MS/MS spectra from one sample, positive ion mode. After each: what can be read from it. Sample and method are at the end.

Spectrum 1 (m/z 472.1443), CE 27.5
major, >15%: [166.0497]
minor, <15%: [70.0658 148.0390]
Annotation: Tentative composition C20H26NO12+. (p = 0.68).
Fragment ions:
148.0390 = C8H6NO2+
166.0497 = C8H8NO3+

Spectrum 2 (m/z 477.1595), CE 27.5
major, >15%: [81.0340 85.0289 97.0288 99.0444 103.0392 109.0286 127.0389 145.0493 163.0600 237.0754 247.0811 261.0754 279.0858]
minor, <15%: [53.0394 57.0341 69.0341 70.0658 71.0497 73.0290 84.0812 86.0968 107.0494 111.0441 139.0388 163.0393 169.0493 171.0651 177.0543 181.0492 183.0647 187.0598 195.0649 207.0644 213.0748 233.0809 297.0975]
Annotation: Ion C20H29O13+, likely [M+H]+ of C20H28O13; structure open. (p = 0.99).
Fragment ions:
53.0394 = C4H5+
57.0341 = C3H5O+
69.0341 = C4H5O+
71.0497 = C4H7O+
73.0290 = C3H5O2+
81.0340 = C5H5O+
85.0289 = C4H5O2+
97.0288 = C5H5O2+
99.0444 = C5H7O2+
103.0392 = C4H7O3+
107.0494 = C7H7O+
109.0286 = C6H5O2+
111.0441 = C6H7O2+
127.0389 = C6H7O3+
139.0388 = C7H7O3+
145.0493 = C6H9O4+
163.0393 = C9H7O3+
163.0600 = C6H11O5+
169.0493 = C8H9O4+
171.0651 = C8H11O4+
177.0543 = C10H9O3+
181.0492 = C9H9O4+
183.0647 = C9H11O4+
187.0598 = C8H11O5+
195.0649 = C10H11O4+
207.0644 = C11H11O4+
233.0809 = C13H13O4+
237.0754 = C12H13O5+
247.0811 = C10H15O7+
261.0754 = C14H13O5+
279.0858 = C14H15O6+
297.0975 = C14H17O7+

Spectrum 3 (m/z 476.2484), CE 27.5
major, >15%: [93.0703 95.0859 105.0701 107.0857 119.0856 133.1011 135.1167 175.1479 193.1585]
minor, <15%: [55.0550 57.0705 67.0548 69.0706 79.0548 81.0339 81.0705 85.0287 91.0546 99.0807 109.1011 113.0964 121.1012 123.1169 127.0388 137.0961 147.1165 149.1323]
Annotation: Ion C22H38NO10+, likely [M+NH4]+ of C22H34O10; structure open. (p = 0.96).
Fragment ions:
55.0550 = C4H7+
69.0706 = C5H9+
79.0548 = C6H7+
81.0705 = C6H9+
91.0546 = C7H7+
93.0703 = C7H9+
95.0859 = C7H11+
99.0807 = C6H11O+
105.0701 = C8H9+
107.0857 = C8H11+
113.0964 = C7H13O+
119.0856 = C9H11+
121.1012 = C9H13+
123.1169 = C9H15+
127.0388 = C6H7O3+
133.1011 = C10H13+
135.1167 = C10H15+
137.0961 = C9H13O+
147.1165 = C11H15+
175.1479 = C13H19+
193.1585 = C13H21O+

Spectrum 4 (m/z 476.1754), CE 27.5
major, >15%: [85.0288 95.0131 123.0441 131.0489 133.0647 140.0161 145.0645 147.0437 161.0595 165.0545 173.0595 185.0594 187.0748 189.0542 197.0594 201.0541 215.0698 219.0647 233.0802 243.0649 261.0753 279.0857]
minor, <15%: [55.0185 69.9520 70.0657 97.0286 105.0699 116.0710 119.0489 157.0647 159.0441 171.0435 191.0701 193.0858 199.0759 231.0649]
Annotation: Ion formula C20H30NO12+; adduct and structure open. (p = 0.98).
Fragment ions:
55.0185 = C3H3O+
85.0288 = C4H5O2+
95.0131 = C5H3O2+
97.0286 = C5H5O2+
105.0699 = C8H9+
119.0489 = C8H7O+
123.0441 = C7H7O2+
131.0489 = C9H7O+
133.0647 = C9H9O+
145.0645 = C10H9O+
147.0437 = C9H7O2+
157.0647 = C11H9O+
159.0441 = C10H7O2+
161.0595 = C10H9O2+
165.0545 = C9H9O3+
171.0435 = C11H7O2+
173.0595 = C11H9O2+
185.0594 = C12H9O2+
187.0748 = C12H11O2+
189.0542 = C11H9O3+
191.0701 = C11H11O3+
193.0858 = C11H13O3+
197.0594 = C13H9O2+
199.0759 = C13H11O2+
201.0541 = C12H9O3+
215.0698 = C13H11O3+
219.0647 = C12H11O4+
231.0649 = C13H11O4+
233.0802 = C13H13O4+
243.0649 = C14H11O4+
261.0753 = C14H13O5+
279.0857 = C14H15O6+

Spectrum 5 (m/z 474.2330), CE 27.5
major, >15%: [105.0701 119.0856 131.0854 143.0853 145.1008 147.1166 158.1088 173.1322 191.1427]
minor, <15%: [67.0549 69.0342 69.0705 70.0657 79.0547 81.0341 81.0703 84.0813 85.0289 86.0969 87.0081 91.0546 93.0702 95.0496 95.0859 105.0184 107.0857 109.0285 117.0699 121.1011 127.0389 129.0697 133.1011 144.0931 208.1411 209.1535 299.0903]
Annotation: Ion formula C22H36NO10+; adduct and structure open. (p = 0.98).
Fragment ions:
67.0549 = C5H7+
69.0342 = C4H5O+
79.0547 = C6H7+
81.0703 = C6H9+
85.0289 = C4H5O2+
91.0546 = C7H7+
93.0702 = C7H9+
105.0184 = C3H5O4+
105.0701 = C8H9+
107.0857 = C8H11+
117.0699 = C9H9+
119.0856 = C9H11+
121.1011 = C9H13+
127.0389 = C6H7O3+
129.0697 = C10H9+
131.0854 = C10H11+
133.1011 = C10H13+
143.0853 = C11H11+
145.1008 = C11H13+
147.1166 = C11H15+
158.1088 = C12H14+•
173.1322 = C13H17+
191.1427 = C13H19O+
209.1535 = C13H21O2+

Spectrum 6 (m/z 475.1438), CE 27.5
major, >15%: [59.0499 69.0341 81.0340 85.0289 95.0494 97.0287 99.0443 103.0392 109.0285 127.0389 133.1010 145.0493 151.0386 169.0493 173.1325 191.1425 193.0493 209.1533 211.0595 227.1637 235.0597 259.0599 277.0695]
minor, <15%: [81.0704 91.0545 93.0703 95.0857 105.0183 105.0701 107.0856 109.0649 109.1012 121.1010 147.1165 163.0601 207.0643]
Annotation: Ion formula C20H27O13+; adduct and structure open. (p = 1.00).
Fragment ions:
59.0499 = C3H7O+
69.0341 = C4H5O+
81.0340 = C5H5O+
81.0704 = C6H9+
85.0289 = C4H5O2+
91.0545 = C7H7+
93.0703 = C7H9+
95.0494 = C6H7O+
95.0857 = C7H11+
97.0287 = C5H5O2+
99.0443 = C5H7O2+
103.0392 = C4H7O3+
105.0183 = C3H5O4+
105.0701 = C8H9+
107.0856 = C8H11+
109.0285 = C6H5O2+
109.0649 = C7H9O+
109.1012 = C8H13+
121.1010 = C9H13+
127.0389 = C6H7O3+
133.1010 = C10H13+
145.0493 = C6H9O4+
147.1165 = C11H15+
151.0386 = C8H7O3+
163.0601 = C6H11O5+
169.0493 = C8H9O4+
173.1325 = C13H17+
191.1425 = C13H19O+
193.0493 = C10H9O4+
209.1533 = C13H21O2+
211.0595 = C10H11O5+
227.1637 = C13H23O3+
235.0597 = C12H11O5+
259.0599 = C14H11O5+

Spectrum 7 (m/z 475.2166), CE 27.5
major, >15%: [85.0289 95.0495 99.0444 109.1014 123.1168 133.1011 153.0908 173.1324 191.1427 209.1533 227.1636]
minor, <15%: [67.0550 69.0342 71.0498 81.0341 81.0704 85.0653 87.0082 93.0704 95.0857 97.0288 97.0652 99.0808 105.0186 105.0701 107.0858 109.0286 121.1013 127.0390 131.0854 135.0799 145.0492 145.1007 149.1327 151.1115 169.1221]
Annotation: Ion formula C22H35O11+; adduct and structure open. (p = 0.98).
Fragment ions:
67.0550 = C5H7+
69.0342 = C4H5O+
71.0498 = C4H7O+
81.0341 = C5H5O+
81.0704 = C6H9+
85.0289 = C4H5O2+
85.0653 = C5H9O+
87.0082 = C3H3O3+
93.0704 = C7H9+
95.0495 = C6H7O+
95.0857 = C7H11+
97.0288 = C5H5O2+
97.0652 = C6H9O+
99.0444 = C5H7O2+
99.0808 = C6H11O+
105.0186 = C3H5O4+
105.0701 = C8H9+
107.0858 = C8H11+
109.0286 = C6H5O2+
109.1014 = C8H13+
121.1013 = C9H13+
123.1168 = C9H15+
127.0390 = C6H7O3+
131.0854 = C10H11+
133.1011 = C10H13+
135.0799 = C9H11O+
145.0492 = C6H9O4+
145.1007 = C11H13+
149.1327 = C11H17+
151.1115 = C10H15O+
153.0908 = C9H13O2+
169.1221 = C10H17O2+
173.1324 = C13H17+
191.1427 = C13H19O+
209.1533 = C13H21O2+
227.1636 = C13H23O3+

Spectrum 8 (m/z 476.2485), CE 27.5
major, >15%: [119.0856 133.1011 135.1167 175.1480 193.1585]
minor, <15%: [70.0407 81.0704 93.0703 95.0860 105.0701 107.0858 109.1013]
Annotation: Ion C22H38NO10+, likely [M+NH4]+ of C22H34O10; structure open. (p = 0.93).
Possible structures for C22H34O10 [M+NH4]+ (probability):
CC1=CC(=O)CC(C)(C)C1CCC(C)OC1OC(COC(=O)CC(=O)O)C(O)C(O)C1O, p=0.26
other, p=0.74
Fragment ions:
81.0704 = C6H9+
93.0703 = C7H9+
95.0860 = C7H11+
105.0701 = C8H9+
107.0858 = C8H11+
119.0856 = C9H11+
133.1011 = C10H13+
135.1167 = C10H15+
175.1480 = C13H19+
193.1585 = C13H21O+

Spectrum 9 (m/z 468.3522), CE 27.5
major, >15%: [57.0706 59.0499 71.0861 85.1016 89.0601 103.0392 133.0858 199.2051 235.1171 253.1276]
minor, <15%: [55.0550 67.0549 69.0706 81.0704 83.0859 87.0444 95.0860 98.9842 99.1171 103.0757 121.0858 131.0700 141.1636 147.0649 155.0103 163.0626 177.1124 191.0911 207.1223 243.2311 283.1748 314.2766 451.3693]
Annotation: Ion C23H50NO8+, likely [M+NH4]+ of C23H46O8; structure open. (p = 0.94).
Possible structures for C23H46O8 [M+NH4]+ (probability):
CCCCCCCCCCOCC(C)OCCOCCOCCOCCOCC(=O)O (in silico), p=0.15
other, p=0.85
Fragment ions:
55.0550 = C4H7+
57.0706 = C4H9+
59.0499 = C3H7O+
67.0549 = C5H7+
69.0706 = C5H9+
71.0861 = C5H11+
81.0704 = C6H9+
85.1016 = C6H13+
87.0444 = C4H7O2+
89.0601 = C4H9O2+
99.1171 = C7H15+
103.0392 = C4H7O3+
103.0757 = C5H11O2+
121.0858 = C5H13O3+
131.0700 = C6H11O3+
133.0858 = C6H13O3+
141.1636 = C10H21+
147.0649 = C6H11O4+
177.1124 = C8H17O4+
199.2051 = C13H27O+
207.1223 = C9H19O5+
235.1171 = C10H19O6+
243.2311 = C15H31O2+
253.1276 = C10H21O7+
283.1748 = C12H27O7+

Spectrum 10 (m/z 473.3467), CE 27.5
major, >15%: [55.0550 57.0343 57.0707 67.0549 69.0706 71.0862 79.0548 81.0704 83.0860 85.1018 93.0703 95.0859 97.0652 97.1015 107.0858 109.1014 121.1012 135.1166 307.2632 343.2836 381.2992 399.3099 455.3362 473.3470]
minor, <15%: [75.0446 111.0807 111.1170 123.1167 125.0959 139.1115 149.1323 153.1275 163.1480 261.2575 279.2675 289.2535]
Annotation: Tentative composition C26H49O7+. (p = 0.67).
Fragment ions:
55.0550 = C4H7+
57.0343 = C3H5O+
57.0707 = C4H9+
67.0549 = C5H7+
69.0706 = C5H9+
71.0862 = C5H11+
75.0446 = C3H7O2+
79.0548 = C6H7+
81.0704 = C6H9+
83.0860 = C6H11+
85.1018 = C6H13+
93.0703 = C7H9+
95.0859 = C7H11+
97.0652 = C6H9O+
97.1015 = C7H13+
107.0858 = C8H11+
109.1014 = C8H13+
111.0807 = C7H11O+
111.1170 = C8H15+
121.1012 = C9H13+
123.1167 = C9H15+
125.0959 = C8H13O+
135.1166 = C10H15+
139.1115 = C9H15O+
149.1323 = C11H17+
153.1275 = C10H17O+
163.1480 = C12H19+
261.2575 = C19H33+
279.2675 = C19H35O+
307.2632 = C20H35O2+
343.2836 = C20H39O4+
381.2992 = C23H41O4+ (loss of C3H8O3)
399.3099 = C23H43O5+ (loss of C3H6O2)
455.3362 = C26H47O6+ (loss of H2O)
473.3470 = C26H49O7+ precursor

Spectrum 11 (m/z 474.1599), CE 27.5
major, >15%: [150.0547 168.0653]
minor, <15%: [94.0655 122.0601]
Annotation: Tentative composition C20H28NO12+. (p = 0.83).
Fragment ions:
94.0655 = C6H8N+
150.0547 = C8H8NO2+
168.0653 = C8H10NO3+

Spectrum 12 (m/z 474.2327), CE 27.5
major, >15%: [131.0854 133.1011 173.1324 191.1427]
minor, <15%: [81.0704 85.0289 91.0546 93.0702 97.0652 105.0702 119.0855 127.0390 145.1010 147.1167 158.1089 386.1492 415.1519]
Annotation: Ion C22H36NO10+, likely [M+NH4]+ of C22H32O10; structure open. (p = 0.93).
Fragment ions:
81.0704 = C6H9+
85.0289 = C4H5O2+
91.0546 = C7H7+
105.0702 = C8H9+
131.0854 = C10H11+
133.1011 = C10H13+
145.1010 = C11H13+
173.1324 = C13H17+
191.1427 = C13H19O+

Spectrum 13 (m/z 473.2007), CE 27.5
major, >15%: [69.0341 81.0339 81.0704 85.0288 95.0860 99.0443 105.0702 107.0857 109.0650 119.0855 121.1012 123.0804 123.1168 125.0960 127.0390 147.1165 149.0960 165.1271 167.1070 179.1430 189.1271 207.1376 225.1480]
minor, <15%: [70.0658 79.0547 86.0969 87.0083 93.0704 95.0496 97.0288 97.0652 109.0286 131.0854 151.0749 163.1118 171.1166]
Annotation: Ion formula C22H33O11+; adduct and structure open. (p = 0.99).
Fragment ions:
69.0341 = C4H5O+
79.0547 = C6H7+
81.0339 = C5H5O+
81.0704 = C6H9+
85.0288 = C4H5O2+
87.0083 = C3H3O3+
93.0704 = C7H9+
95.0496 = C6H7O+
95.0860 = C7H11+
97.0288 = C5H5O2+
97.0652 = C6H9O+
99.0443 = C5H7O2+
105.0702 = C8H9+
107.0857 = C8H11+
109.0286 = C6H5O2+
109.0650 = C7H9O+
119.0855 = C9H11+
121.1012 = C9H13+
123.0804 = C8H11O+
123.1168 = C9H15+
125.0960 = C8H13O+
127.0390 = C6H7O3+
131.0854 = C10H11+
147.1165 = C11H15+
149.0960 = C10H13O+
151.0749 = C9H11O2+
163.1118 = C11H15O+
165.1271 = C11H17O+
167.1070 = C10H15O2+
171.1166 = C13H15+
179.1430 = C12H19O+
189.1271 = C13H17O+
207.1376 = C13H19O2+
225.1480 = C13H21O3+

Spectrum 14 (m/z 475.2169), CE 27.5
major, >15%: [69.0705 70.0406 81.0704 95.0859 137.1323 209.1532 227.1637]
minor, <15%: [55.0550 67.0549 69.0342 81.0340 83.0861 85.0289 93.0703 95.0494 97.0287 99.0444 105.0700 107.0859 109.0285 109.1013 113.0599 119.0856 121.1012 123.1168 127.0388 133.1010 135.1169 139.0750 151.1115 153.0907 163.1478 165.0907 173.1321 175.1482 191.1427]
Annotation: Ion formula C22H35O11+; adduct and structure open. (p = 0.99).
Fragment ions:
55.0550 = C4H7+
67.0549 = C5H7+
69.0342 = C4H5O+
69.0705 = C5H9+
81.0340 = C5H5O+
81.0704 = C6H9+
83.0861 = C6H11+
85.0289 = C4H5O2+
93.0703 = C7H9+
95.0494 = C6H7O+
95.0859 = C7H11+
97.0287 = C5H5O2+
99.0444 = C5H7O2+
105.0700 = C8H9+
107.0859 = C8H11+
109.0285 = C6H5O2+
109.1013 = C8H13+
113.0599 = C6H9O2+
119.0856 = C9H11+
121.1012 = C9H13+
123.1168 = C9H15+
127.0388 = C6H7O3+
133.1010 = C10H13+
135.1169 = C10H15+
137.1323 = C10H17+
139.0750 = C8H11O2+
151.1115 = C10H15O+
153.0907 = C9H13O2+
163.1478 = C12H19+
165.0907 = C10H13O2+
173.1321 = C13H17+
175.1482 = C13H19+
191.1427 = C13H19O+
209.1532 = C13H21O2+
227.1637 = C13H23O3+

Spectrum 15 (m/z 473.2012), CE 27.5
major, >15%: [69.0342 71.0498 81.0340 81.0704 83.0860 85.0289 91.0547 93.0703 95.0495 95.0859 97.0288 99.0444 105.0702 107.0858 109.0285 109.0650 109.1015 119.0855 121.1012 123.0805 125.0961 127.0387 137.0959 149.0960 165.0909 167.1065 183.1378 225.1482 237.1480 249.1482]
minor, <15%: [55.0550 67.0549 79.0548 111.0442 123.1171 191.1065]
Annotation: Ion C22H33O11+, likely [M+H]+ of C22H32O11; structure open. (p = 0.85).
Fragment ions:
55.0550 = C4H7+
67.0549 = C5H7+
69.0342 = C4H5O+
71.0498 = C4H7O+
79.0548 = C6H7+
81.0340 = C5H5O+
81.0704 = C6H9+
83.0860 = C6H11+
85.0289 = C4H5O2+
91.0547 = C7H7+
93.0703 = C7H9+
95.0495 = C6H7O+
95.0859 = C7H11+
97.0288 = C5H5O2+
99.0444 = C5H7O2+
105.0702 = C8H9+
107.0858 = C8H11+
109.0285 = C6H5O2+
109.0650 = C7H9O+
109.1015 = C8H13+
111.0442 = C6H7O2+
119.0855 = C9H11+
121.1012 = C9H13+
123.0805 = C8H11O+
123.1171 = C9H15+
125.0961 = C8H13O+
127.0387 = C6H7O3+
137.0959 = C9H13O+
149.0960 = C10H13O+
165.0909 = C10H13O2+
167.1065 = C10H15O2+
183.1378 = C11H19O2+
191.1065 = C12H15O2+
225.1482 = C13H21O3+
237.1480 = C14H21O3+
249.1482 = C15H21O3+

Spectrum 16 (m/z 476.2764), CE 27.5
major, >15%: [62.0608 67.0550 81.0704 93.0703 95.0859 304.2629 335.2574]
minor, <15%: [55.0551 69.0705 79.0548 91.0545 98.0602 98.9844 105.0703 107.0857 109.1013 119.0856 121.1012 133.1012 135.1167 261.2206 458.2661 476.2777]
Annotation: Fragments are those of a lysophosphatidylethanolamine. Mass fits LPE 18:3, C23H42NO7P, as [M+H]+. Double-bond position and branching are not determined.
Fragment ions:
55.0551 = C4H7+
62.0608 = C2H8NO+
67.0550 = C5H7+
69.0705 = C5H9+
79.0548 = C6H7+
81.0704 = C6H9+
91.0545 = C7H7+
93.0703 = C7H9+
95.0859 = C7H11+
98.0602 = C5H8NO+
98.9844 = H4O4P+
105.0703 = C8H9+
107.0857 = C8H11+
109.1013 = C8H13+
119.0856 = C9H11+
121.1012 = C9H13+
133.1012 = C10H13+
135.1167 = C10H15+
261.2206 = C18H29O+
304.2629 = C20H34NO+
335.2574 = C21H35O3+
458.2661 = C23H41NO6P+ (loss of H2O)
476.2777 = C23H43NO7P+ precursor

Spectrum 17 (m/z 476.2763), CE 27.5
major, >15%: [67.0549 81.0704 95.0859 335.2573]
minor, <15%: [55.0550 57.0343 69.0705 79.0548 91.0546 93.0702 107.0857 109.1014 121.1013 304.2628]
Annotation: Lipid: LPE 18:3 (C23H42NO7P, [M+H]+).
Fragment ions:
55.0550 = C4H7+
57.0343 = C3H5O+
67.0549 = C5H7+
69.0705 = C5H9+
79.0548 = C6H7+
81.0704 = C6H9+
91.0546 = C7H7+
93.0702 = C7H9+
95.0859 = C7H11+
107.0857 = C8H11+
109.1014 = C8H13+
121.1013 = C9H13+
304.2628 = C20H34NO+
335.2573 = C21H35O3+

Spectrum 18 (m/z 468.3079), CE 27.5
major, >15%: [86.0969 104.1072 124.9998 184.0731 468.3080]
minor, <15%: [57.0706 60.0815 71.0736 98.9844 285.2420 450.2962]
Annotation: Fragments are those of a lysophosphatidylcholine. Mass fits LPC 14:0, C22H46NO7P, as [M+H]+.
Fragment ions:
60.0815 = C3H10N+
86.0969 = C5H12N+
104.1072 = C5H14NO+
124.9998 = C2H6O4P+
184.0731 = C5H15NO4P+
468.3080 = C22H47NO7P+ precursor

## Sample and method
Source given for the study: Pithecellobium dulce
MS platform: Q Exactive
Data set: Reference metabolome of Pithecellobium dulce, several tissues, redundant spectra removed
